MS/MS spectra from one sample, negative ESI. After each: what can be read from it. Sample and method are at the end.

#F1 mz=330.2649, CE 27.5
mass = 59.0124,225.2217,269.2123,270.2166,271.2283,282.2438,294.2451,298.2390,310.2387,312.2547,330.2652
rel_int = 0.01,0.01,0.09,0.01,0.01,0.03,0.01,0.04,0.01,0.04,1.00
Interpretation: Ion C18H36NO4-, likely [M-H]- of C18H37NO4; structure open.
Peaks:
- 225.2217 C15H29O-
- 269.2123 C16H29O3-
- 271.2283 C16H31O3-
- 282.2438 C17H32NO2-
- 294.2451 C18H32NO2-
- 298.2390 C17H32NO3-
- 312.2547 C18H34NO3-
- 330.2652 precursor

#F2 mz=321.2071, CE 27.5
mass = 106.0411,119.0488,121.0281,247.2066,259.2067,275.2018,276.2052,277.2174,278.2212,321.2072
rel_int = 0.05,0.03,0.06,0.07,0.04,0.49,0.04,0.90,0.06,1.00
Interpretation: Ion formula C19H29O4-; adduct and structure open.
Peaks:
- 247.2066 C17H27O-
- 259.2067 C18H27O-
- 275.2018 C18H27O2-
- 277.2174 C18H29O2-
- 321.2072 precursor

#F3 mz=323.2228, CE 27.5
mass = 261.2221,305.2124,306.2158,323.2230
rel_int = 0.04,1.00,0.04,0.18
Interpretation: Ion C19H31O4-, likely [M-H]- of C19H32O4; structure open.
Peaks:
- 261.2221 C18H29O-
- 305.2124 C19H29O3-
- 323.2230 precursor

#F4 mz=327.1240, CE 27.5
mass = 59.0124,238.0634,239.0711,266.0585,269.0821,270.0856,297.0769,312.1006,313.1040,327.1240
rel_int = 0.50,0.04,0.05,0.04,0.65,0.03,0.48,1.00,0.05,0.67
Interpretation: Ion formula C19H19O5-; adduct and structure open.
Peaks:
- 239.0711 C15H11O3-
- 269.0821 C16H13O4-
- 297.0769 C17H13O5-
- 312.1006 C18H16O5-•
- 327.1240 precursor

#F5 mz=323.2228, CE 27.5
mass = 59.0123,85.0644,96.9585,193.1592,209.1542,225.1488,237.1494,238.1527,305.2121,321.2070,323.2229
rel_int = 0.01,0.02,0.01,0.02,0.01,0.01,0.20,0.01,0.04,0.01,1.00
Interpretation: Ion C19H31O4-, likely [M-H]- of C19H32O4; structure open.
Peaks:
- 193.1592 C13H21O-
- 209.1542 C13H21O2-
- 237.1494 C14H21O3-
- 305.2121 C19H29O3-
- 323.2229 precursor

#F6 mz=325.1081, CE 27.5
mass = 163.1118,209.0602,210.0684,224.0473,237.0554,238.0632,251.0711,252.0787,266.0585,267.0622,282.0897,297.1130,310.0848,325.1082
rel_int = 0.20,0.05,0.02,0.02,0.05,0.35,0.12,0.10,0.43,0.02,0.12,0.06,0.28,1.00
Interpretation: Ion formula C19H17O5-; adduct and structure open.
Peaks:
- 209.0602 C14H9O2-
- 237.0554 C15H9O3-
- 238.0632 C15H10O3-•
- 251.0711 C16H11O3-
- 252.0787 C16H12O3-•
- 266.0585 C16H10O4-•
- 282.0897 C17H14O4-•
- 297.1130 C18H17O4-
- 310.0848 C18H14O5-•
- 325.1082 precursor

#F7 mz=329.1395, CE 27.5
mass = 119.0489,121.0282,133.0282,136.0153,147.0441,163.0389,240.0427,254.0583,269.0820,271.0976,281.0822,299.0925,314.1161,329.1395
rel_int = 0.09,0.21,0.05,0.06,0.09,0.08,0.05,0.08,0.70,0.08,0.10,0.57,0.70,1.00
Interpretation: Ion formula C19H21O5-; adduct and structure open.
Peaks:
- 254.0583 C15H10O4-•
- 269.0820 C16H13O4-
- 271.0976 C16H15O4-
- 281.0822 C17H13O4-
- 299.0925 C17H15O5-
- 314.1161 C18H18O5-•
- 329.1395 precursor

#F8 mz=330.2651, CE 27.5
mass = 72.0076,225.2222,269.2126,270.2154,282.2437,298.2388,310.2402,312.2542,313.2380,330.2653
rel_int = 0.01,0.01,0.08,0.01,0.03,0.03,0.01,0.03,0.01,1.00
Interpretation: Ion C18H36NO4-, likely [M-H]- of C18H37NO4; structure open.
Peaks:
- 225.2222 C15H29O-
- 269.2126 C16H29O3-
- 282.2437 C17H32NO2-
- 298.2388 C17H32NO3-
- 312.2542 C18H34NO3-
- 313.2380 C18H33O4-
- 330.2653 precursor

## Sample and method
Organism listed for the study: Ginkgo biloba
Instrument: Q Exactive
Project: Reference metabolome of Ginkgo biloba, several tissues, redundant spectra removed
